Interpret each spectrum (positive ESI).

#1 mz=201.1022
107.050 ... 13 [C7H7O+]
131.049 ... 17 [C9H7O+]
185.071 ... 4 [C11H9N2O+]
201.102 ... 100 [C12H13N2O+ precursor]
Interpretation: Ion formula C12H13N2O+; adduct and structure open. Estimated probability 0.99. tR 299 s.
Structure candidates for C12H12N2O [M+H]+, most likely first: Harmalol, CC1=NCCc2c1[nH]c1cc(O)ccc21 (13%) | other (87%)

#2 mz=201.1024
107.050 ... 11 [C7H7O+]
115.054 ... 2 [C9H7+]
131.049 ... 14 [C9H7O+]
159.068 ... 2
199.087 ... 4
201.102 ... 100 [C12H13N2O+ precursor]
Interpretation: Likely formula C12H12N2O ([M+H]+, ion C12H13N2O+). Estimated probability 0.96. tR 300 s.
Structure candidates for C12H12N2O [M+H]+, most likely first: Harmalol, CC1=NCCc2c1[nH]c1cc(O)ccc21 (32%) | 6-hydroxyharman, CC1=NCCc2c1[nH]c1ccc(O)cc21 (12%) | 5-(1-benzofuran-2-ylmethyl)-4,5-dihydro-1H-imidazole, C1=NCC(Cc2cc3ccccc3o2)N1 (5%) | CN1CCN=C1c1cc2ccccc2o1 (in silico) (4%) | other (47%)

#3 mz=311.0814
92.049 ... 26 [C6H6N+]
108.044 ... 43 [C6H6NO+]
154.061 ... 7 [C6H8N3O2+]
156.077 ... 62 [C6H10N3O2+]
157.080 ... 5
245.105 ... 5 [C12H13N4O2+]
311.081 ... 100 [C12H15N4O4S+ precursor]
Interpretation: Formula C12H14N4O4S, ion [M+H]+. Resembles Sulfadimethoxine (COc1cc(NS(=O)(=O)c2ccc(N)cc2)nc(OC)n1) but not peak for peak; possibly an isomer. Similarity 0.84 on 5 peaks. tR 365 s.

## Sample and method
Acquired on: impact II
Preparation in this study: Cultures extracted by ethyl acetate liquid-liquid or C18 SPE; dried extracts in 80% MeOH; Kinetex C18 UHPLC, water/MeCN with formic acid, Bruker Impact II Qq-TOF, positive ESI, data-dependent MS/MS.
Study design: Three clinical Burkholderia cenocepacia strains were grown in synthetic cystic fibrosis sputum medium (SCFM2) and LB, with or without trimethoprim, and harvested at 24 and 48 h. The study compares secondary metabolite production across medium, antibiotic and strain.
Extract: ethyl acetate liquid-liquid
Medium: SCFM2
Run type: medium control
Treatment: vehicle (DMSO)
Time: 48 h
Dataset: Burkholderia trimethoprim SCFM2vsLB
MassIVE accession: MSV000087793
